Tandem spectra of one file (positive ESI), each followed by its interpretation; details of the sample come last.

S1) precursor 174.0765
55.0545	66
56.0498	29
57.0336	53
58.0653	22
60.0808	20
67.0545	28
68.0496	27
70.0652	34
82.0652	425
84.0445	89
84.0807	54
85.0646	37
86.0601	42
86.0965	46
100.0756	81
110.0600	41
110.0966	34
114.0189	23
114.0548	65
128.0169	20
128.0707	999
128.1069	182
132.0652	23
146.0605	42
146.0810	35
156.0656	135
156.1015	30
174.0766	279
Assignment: Likely formula C7H11NO4 ([M+H]+, ion C7H12NO4+). RT = 81 s.
Annotated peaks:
  55.0545 C4H7+
  57.0336 C3H5O+
  82.0652 C5H8N+
  84.0445 C4H6NO+
  84.0807 C5H10N+
  86.0601 C4H8NO+
  86.0965 C5H12N+
  100.0756 C5H10NO+
  110.0600 C6H8NO+
  114.0548 C5H8NO2+
  128.0707 C6H10NO2+
  156.0656 C7H10NO3+
  174.0766 precursor

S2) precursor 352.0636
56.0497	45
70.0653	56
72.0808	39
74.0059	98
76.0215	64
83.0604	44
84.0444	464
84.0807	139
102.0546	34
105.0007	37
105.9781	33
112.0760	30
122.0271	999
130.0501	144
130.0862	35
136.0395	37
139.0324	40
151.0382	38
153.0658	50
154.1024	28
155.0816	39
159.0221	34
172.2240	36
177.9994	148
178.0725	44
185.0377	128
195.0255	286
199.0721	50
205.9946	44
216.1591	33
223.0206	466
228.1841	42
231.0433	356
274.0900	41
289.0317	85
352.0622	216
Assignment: Ion formula C11H18N3O6S2+; adduct and structure open. Likely class: Carboxylic acids and derivatives. RT = 97 s.
Annotated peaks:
  56.0497 C3H6N+
  70.0653 C4H8N+
  74.0059 C2H4NS+
  76.0215 C2H6NS+
  83.0604 C4H7N2+
  84.0444 C4H6NO+
  84.0807 C5H10N+
  122.0271 C3H8NO2S+
  130.0501 C5H8NO3+
  139.0324 C6H7N2S+
  153.0658 C7H9N2O2+
  177.9994 C5H8NO2S2+
  178.0725 C7H16NS2+
  185.0377 C7H9N2O2S+
  195.0255 C5H11N2O2S2+
  199.0721 C8H11N2O4+
  205.9946 C6H8NO3S2+
  223.0206 C6H11N2O3S2+
  231.0433 C8H11N2O4S+
  289.0317 C10H13N2O4S2+
  352.0622 precursor
Candidates, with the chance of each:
  NC(CCC(=O)NC(CSSCC(N)C(=O)O)C(=O)O)C(=O)O as [M+H-H2O]+, p=19%
  NC(CCC(=O)NC1CSSCC(C(=O)O)NC1=O)C(=O)O as [M+H]+, p=8%
  other, p=73%

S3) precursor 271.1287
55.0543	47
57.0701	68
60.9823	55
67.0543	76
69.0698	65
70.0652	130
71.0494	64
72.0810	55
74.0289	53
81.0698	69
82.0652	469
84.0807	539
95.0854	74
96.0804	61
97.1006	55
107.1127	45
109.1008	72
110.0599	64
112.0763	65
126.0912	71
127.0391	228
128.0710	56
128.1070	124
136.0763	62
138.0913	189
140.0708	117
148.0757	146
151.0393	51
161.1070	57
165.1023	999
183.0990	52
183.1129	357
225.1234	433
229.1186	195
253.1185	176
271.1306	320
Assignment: Ion formula C12H19N2O5+; adduct and structure open. Likely class: Carboxylic acids and derivatives. RT = 116 s.
Annotated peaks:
  55.0543 C4H7+
  57.0701 C4H9+
  67.0543 C5H7+
  69.0698 C5H9+
  70.0652 C4H8N+
  71.0494 C4H7O+
  72.0810 C4H10N+
  81.0698 C6H9+
  82.0652 C5H8N+
  84.0807 C5H10N+
  95.0854 C7H11+
  96.0804 C6H10N+
  97.1006 C7H13+
  109.1008 C8H13+
  110.0599 C6H8NO+
  112.0763 C6H10NO+
  126.0912 C7H12NO+
  127.0391 C6H7O3+
  128.0710 C6H10NO2+
  128.1070 C7H14NO+
  136.0763 C8H10NO+
  138.0913 C8H12NO+
  140.0708 C7H10NO2+
  148.0757 C9H10NO+
  151.0393 C8H7O3+
  161.1070 C10H13N2+
  165.1023 C9H13N2O+
  183.1129 C9H15N2O2+
  225.1234 C11H17N2O3+
  229.1186 C10H17N2O4+
  253.1185 C12H17N2O4+
  271.1306 precursor

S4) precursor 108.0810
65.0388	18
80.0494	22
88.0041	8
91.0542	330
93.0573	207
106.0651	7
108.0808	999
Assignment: Likely formula C7H9N ([M+H]+, ion C7H10N+). Likely class: Benzene and substituted derivatives. RT = 118 s.
Annotated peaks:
  65.0388 C5H5+
  80.0494 C5H6N+
  91.0542 C7H7+
  93.0573 C6H7N+•
  108.0808 precursor
Candidates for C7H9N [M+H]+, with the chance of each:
  o-Toluidine, Cc1ccccc1N, p=17%
  4-Methylaniline, Cc1ccc(N)cc1, p=13%
  other, p=70%

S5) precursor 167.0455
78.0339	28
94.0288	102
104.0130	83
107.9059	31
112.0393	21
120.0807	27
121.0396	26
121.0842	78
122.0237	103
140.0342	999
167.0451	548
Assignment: Likely formula C7H6N2O3 ([M+H]+, ion C7H7N2O3+). Likely class: Pyridines and derivatives. RT = 122 s.
Annotated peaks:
  94.0288 C5H4NO+
  122.0237 C6H4NO2+
  140.0342 C6H6NO3+
  167.0451 precursor
Candidates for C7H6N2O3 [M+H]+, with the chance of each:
  6-carbamoylpyridine-2-carboxylic acid, NC(=O)c1cccc(C(=O)O)n1, p=14%
  2-carbamoylpyridine-4-carboxylic acid, NC(=O)c1cc(C(=O)O)ccn1, p=5%
  other, p=81%

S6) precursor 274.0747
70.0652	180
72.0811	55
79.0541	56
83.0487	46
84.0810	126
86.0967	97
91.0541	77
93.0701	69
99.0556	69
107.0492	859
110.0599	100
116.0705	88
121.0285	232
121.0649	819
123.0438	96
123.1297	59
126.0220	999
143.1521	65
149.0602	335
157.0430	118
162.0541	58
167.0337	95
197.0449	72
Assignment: Likely formula C11H15NO5S ([M+H]+, ion C11H16NO5S+). RT = 144 s.
Annotated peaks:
  70.0652 C4H8N+
  72.0811 C4H10N+
  79.0541 C6H7+
  83.0487 C5H7O+
  84.0810 C5H10N+
  86.0967 C5H12N+
  91.0541 C7H7+
  93.0701 C7H9+
  107.0492 C7H7O+
  110.0599 C6H8NO+
  116.0705 C5H10NO2+
  121.0285 C7H5O2+
  121.0649 C8H9O+
  123.0438 C7H7O2+
  126.0220 C2H8NO3S+
  149.0602 C9H9O2+
  162.0541 C9H8NO2+
  167.0337 C8H7O4+
  197.0449 C9H9O5+
Candidates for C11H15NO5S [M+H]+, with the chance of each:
  O=C(CCc1cccc(O)c1)NCCS(=O)(=O)O (in silico), p=19%
  other, p=81%

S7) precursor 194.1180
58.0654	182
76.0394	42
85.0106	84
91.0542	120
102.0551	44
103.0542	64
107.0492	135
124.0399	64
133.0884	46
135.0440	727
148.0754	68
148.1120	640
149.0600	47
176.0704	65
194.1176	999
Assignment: Likely formula C11H15NO2 ([M+H]+, ion C11H16NO2+). RT = 155 s.
Annotated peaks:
  58.0654 C3H8N+
  76.0394 C2H6NO2+
  91.0542 C7H7+
  102.0551 C4H8NO2+
  103.0542 C8H7+
  107.0492 C7H7O+
  124.0399 C6H6NO2+
  135.0440 C8H7O2+
  148.0754 C9H10NO+
  148.1120 C10H14N+
  149.0600 C9H9O2+
  194.1176 precursor

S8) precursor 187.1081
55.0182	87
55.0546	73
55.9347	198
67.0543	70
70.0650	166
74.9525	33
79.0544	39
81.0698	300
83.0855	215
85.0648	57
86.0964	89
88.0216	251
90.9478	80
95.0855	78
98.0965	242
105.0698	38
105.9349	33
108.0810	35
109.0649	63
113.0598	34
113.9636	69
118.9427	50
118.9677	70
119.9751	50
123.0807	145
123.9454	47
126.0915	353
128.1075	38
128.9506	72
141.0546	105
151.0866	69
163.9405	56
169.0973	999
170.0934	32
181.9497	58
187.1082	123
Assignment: Likely formula C8H14N2O3 ([M+H]+, ion C8H15N2O3+). RT = 175 s.
Annotated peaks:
  55.0182 C3H3O+
  55.0546 C4H7+
  67.0543 C5H7+
  70.0650 C4H8N+
  81.0698 C6H9+
  83.0855 C6H11+
  85.0648 C5H9O+
  86.0964 C5H12N+
  95.0855 C7H11+
  98.0965 C6H12N+
  109.0649 C7H9O+
  126.0915 C7H12NO+
  141.0546 C7H9O3+
  151.0866 C8H11N2O+
  169.0973 C8H13N2O2+
  187.1082 precursor
Candidates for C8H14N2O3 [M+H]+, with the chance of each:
  4-(5-methyl-2-oxoimidazolidin-4-yl)butanoic acid, CC1NC(=O)NC1CCCC(=O)O, p=35%
  5-(2-oxoimidazolidin-4-yl)pentanoic acid, O=C(O)CCCCC1CNC(=O)N1, p=4%
  other, p=61%

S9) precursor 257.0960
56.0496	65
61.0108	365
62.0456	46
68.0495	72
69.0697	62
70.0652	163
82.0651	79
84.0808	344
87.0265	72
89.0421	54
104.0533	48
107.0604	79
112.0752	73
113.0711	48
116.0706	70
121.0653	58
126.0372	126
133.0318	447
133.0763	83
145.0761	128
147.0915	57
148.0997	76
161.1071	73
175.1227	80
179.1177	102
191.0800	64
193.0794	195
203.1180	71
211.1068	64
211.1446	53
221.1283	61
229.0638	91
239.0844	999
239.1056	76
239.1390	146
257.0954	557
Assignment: Likely formula C11H16N2O3S ([M+H]+, ion C11H17N2O3S+). RT = 177 s.
Annotated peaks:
  56.0496 C3H6N+
  61.0108 C2H5S+
  68.0495 C4H6N+
  69.0697 C5H9+
  70.0652 C4H8N+
  82.0651 C5H8N+
  84.0808 C5H10N+
  87.0265 C4H7S+
  89.0421 C4H9S+
  104.0533 C4H10NS+
  107.0604 C6H7N2+
  112.0752 C6H10NO+
  113.0711 C5H9N2O+
  116.0706 C5H10NO2+
  121.0653 C8H9O+
  126.0372 C6H8NS+
  133.0318 C5H9O2S+
  133.0763 C8H9N2+
  145.0761 C9H9N2+
  147.0915 C9H11N2+
  161.1071 C10H13N2+
  175.1227 C11H15N2+
  179.1177 C10H15N2O+
  193.0794 C10H13N2S+
  211.1068 C10H15N2O3+
  229.0638 C9H13N2O3S+
  239.0844 C11H15N2O2S+
  257.0954 precursor

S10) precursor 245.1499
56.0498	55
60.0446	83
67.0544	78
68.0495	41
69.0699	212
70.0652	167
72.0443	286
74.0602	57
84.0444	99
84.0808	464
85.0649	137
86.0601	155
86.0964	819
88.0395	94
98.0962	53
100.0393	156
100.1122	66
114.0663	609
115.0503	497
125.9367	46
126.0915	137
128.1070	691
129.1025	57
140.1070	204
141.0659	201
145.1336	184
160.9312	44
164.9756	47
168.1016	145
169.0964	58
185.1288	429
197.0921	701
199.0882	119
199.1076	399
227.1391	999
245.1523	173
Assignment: Likely formula C11H20N2O4 ([M+H]+, ion C11H21N2O4+). RT = 178 s.
Annotated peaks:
  56.0498 C3H6N+
  60.0446 C2H6NO+
  67.0544 C5H7+
  68.0495 C4H6N+
  69.0699 C5H9+
  70.0652 C4H8N+
  72.0443 C3H6NO+
  74.0602 C3H8NO+
  84.0444 C4H6NO+
  84.0808 C5H10N+
  85.0649 C5H9O+
  86.0601 C4H8NO+
  86.0964 C5H12N+
  88.0395 C3H6NO2+
  98.0962 C6H12N+
  100.0393 C4H6NO2+
  100.1122 C6H14N+
  115.0503 C4H7N2O2+
  126.0915 C7H12NO+
  128.1070 C7H14NO+
  129.1025 C6H13N2O+
  140.1070 C8H14NO+
  141.0659 C6H9N2O2+
  145.1336 C7H17N2O+
  168.1016 C9H14NO2+
  169.0964 C8H13N2O2+
  185.1288 C9H17N2O2+
  197.0921 C9H13N2O3+
  199.1076 C9H15N2O3+
  227.1391 C11H19N2O3+
  245.1523 precursor
Candidates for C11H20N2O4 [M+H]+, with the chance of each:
  CC(=O)NCCCCCNC(=O)CCC(=O)O (in silico), p=22%
  other, p=78%

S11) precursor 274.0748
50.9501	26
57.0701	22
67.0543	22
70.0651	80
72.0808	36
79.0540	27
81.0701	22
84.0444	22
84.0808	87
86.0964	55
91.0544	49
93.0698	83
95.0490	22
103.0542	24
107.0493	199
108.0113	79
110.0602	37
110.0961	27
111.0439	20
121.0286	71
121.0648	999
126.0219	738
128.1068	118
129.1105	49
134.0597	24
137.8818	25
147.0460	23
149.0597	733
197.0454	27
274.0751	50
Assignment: Likely formula C11H15NO5S ([M+H]+, ion C11H16NO5S+). RT = 178 s.
Annotated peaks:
  70.0651 C4H8N+
  84.0808 C5H10N+
  86.0964 C5H12N+
  91.0544 C7H7+
  93.0698 C7H9+
  107.0493 C7H7O+
  108.0113 C2H6NO2S+
  121.0286 C7H5O2+
  121.0648 C8H9O+
  126.0219 C2H8NO3S+
  128.1068 C7H14NO+
  149.0597 C9H9O2+
  274.0751 precursor
Candidates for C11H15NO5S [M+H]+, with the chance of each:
  O=C(CCc1cccc(O)c1)NCCS(=O)(=O)O (in silico), p=19%
  other, p=81%

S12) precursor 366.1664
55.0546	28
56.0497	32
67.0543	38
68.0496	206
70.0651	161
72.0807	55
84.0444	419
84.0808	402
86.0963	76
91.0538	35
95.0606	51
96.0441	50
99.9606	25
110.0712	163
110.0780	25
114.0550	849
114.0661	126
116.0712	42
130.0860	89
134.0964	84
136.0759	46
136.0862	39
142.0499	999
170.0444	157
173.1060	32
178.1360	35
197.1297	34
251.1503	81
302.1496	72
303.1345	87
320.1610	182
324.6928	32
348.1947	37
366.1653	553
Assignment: Tentative composition C17H24N3O6+. This ion alone may not settle the call. RT = 184 s.
Annotated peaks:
  68.0496 C4H6N+
  70.0651 C4H8N+
  72.0807 C4H10N+
  84.0444 C4H6NO+
  84.0808 C5H10N+
  86.0963 C5H12N+
  95.0606 C5H7N2+
  96.0441 C5H6NO+
  110.0712 C5H8N3+
  114.0550 C5H8NO2+
  114.0661 C4H8N3O+
  130.0860 C6H12NO2+
  134.0964 C9H12N+
  136.0759 C8H10NO+
  142.0499 C6H8NO3+
  170.0444 C7H8NO4+
  302.1496 C16H20N3O3+
  303.1345 C16H19N2O4+
  320.1610 C16H22N3O4+
  366.1653 precursor

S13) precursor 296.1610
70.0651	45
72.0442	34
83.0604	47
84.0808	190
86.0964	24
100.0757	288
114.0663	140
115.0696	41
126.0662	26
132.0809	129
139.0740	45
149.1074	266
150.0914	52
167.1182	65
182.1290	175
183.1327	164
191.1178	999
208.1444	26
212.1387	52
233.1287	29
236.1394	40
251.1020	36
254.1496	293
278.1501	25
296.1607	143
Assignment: Ion C14H22N3O4+; neutral C14H21N3O4, RDBE 6; structure open. RT = 188 s.
Annotated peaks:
  70.0651 C4H8N+
  83.0604 C4H7N2+
  84.0808 C5H10N+
  100.0757 C5H10NO+
  114.0663 C4H8N3O+
  132.0809 C9H10N+
  149.1074 C9H13N2+
  150.0914 C9H12NO+
  167.1182 C9H15N2O+
  182.1290 C9H16N3O+
  191.1178 C11H15N2O+
  212.1387 C10H18N3O2+
  254.1496 C12H20N3O3+
  296.1607 precursor

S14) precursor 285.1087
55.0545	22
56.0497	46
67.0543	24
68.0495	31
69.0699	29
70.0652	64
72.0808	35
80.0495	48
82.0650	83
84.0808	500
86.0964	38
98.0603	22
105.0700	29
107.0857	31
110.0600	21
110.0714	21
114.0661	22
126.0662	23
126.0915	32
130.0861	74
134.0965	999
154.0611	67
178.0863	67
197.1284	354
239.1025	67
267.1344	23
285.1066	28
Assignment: Level 4: C12H16N2O6 | [M+H]+. RT = 189 s.
Annotated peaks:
  56.0497 C3H6N+
  70.0652 C4H8N+
  80.0495 C5H6N+
  82.0650 C5H8N+
  84.0808 C5H10N+
  130.0861 C6H12NO2+
  134.0965 C9H12N+
  178.0863 C10H12NO2+
  197.1284 C10H17N2O2+
  239.1025 C11H15N2O4+
  285.1066 precursor

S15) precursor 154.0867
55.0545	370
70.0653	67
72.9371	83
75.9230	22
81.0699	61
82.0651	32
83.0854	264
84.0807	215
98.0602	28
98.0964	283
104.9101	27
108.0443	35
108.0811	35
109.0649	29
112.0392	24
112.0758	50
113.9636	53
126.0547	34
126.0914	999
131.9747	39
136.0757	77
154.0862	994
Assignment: Ion formula C8H12NO2+; adduct and structure open. RT = 189 s.
Annotated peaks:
  55.0545 C4H7+
  70.0653 C4H8N+
  81.0699 C6H9+
  83.0854 C6H11+
  84.0807 C5H10N+
  98.0964 C6H12N+
  112.0758 C6H10NO+
  126.0914 C7H12NO+
  136.0757 C8H10NO+
  154.0862 precursor

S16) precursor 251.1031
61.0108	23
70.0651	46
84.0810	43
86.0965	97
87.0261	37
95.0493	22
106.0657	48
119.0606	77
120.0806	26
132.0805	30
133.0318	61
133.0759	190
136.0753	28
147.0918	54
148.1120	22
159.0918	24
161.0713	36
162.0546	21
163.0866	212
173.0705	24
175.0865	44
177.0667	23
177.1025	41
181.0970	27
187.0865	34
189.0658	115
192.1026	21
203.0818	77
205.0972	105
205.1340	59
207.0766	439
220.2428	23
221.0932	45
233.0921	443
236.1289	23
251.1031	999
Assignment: Ion formula C12H15N2O4+; adduct and structure open. RT = 193 s.
Annotated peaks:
  70.0651 C4H8N+
  84.0810 C5H10N+
  95.0493 C6H7O+
  106.0657 C7H8N+
  119.0606 C7H7N2+
  120.0806 C8H10N+
  132.0805 C9H10N+
  133.0759 C8H9N2+
  136.0753 C8H10NO+
  147.0918 C9H11N2+
  148.1120 C10H14N+
  159.0918 C10H11N2+
  161.0713 C9H9N2O+
  162.0546 C9H8NO2+
  163.0866 C9H11N2O+
  173.0705 C10H9N2O+
  175.0865 C10H11N2O+
  177.0667 C9H9N2O2+
  177.1025 C10H13N2O+
  181.0970 C9H13N2O2+
  187.0865 C11H11N2O+
  189.0658 C10H9N2O2+
  192.1026 C11H14NO2+
  203.0818 C11H11N2O2+
  205.0972 C11H13N2O2+
  207.0766 C10H11N2O3+
  233.0921 C12H13N2O3+
  251.1031 precursor

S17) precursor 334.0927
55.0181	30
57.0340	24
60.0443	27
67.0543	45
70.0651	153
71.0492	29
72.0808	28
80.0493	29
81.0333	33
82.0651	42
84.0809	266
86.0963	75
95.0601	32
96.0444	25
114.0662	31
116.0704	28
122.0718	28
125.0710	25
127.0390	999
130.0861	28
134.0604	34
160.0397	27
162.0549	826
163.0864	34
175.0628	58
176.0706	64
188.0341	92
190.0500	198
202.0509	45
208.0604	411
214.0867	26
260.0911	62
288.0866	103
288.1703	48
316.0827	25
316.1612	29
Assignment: Ion C16H16NO7+; neutral C16H15NO7, RDBE 10; structure open. RT = 195 s.
Annotated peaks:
  67.0543 C5H7+
  70.0651 C4H8N+
  82.0651 C5H8N+
  84.0809 C5H10N+
  127.0390 C6H7O3+
  162.0549 C9H8NO2+
  176.0706 C10H10NO2+
  188.0341 C10H6NO3+
  190.0500 C10H8NO3+
  208.0604 C10H10NO4+
  260.0911 C14H14NO4+
  288.0866 C15H14NO5+

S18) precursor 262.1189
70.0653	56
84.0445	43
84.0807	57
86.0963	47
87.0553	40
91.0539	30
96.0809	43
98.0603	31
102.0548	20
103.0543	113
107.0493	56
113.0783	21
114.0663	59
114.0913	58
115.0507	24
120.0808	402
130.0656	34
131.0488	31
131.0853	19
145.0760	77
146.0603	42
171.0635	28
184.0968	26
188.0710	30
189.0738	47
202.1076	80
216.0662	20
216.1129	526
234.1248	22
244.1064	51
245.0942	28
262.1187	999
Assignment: Likely formula C13H15N3O3 ([M+H]+, ion C13H16N3O3+). Likely class: Carboxylic acids and derivatives. RT = 200 s.
Annotated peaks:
  70.0653 C4H8N+
  84.0445 C4H6NO+
  84.0807 C5H10N+
  86.0963 C5H12N+
  87.0553 C3H7N2O+
  91.0539 C7H7+
  96.0809 C6H10N+
  98.0603 C5H8NO+
  103.0543 C8H7+
  107.0493 C7H7O+
  114.0663 C4H8N3O+
  114.0913 C6H12NO+
  115.0507 C4H7N2O2+
  120.0808 C8H10N+
  130.0656 C9H8N+
  131.0488 C9H7O+
  145.0760 C9H9N2+
  146.0603 C9H8NO+
  184.0968 C9H14NO3+
  188.0710 C11H10NO2+
  216.1129 C12H14N3O+
  234.1248 C12H16N3O2+
  262.1187 precursor

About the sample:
Sample origin: Mus musculus
MS platform: Q Exactive
Study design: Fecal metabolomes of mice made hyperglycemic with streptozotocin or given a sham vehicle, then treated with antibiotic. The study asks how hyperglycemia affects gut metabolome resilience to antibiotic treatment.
Material: feces
Method: Q Exactive
Strain: C57BL/6J
Data set: Hyperglycemic Gut Antibiotic Resilience
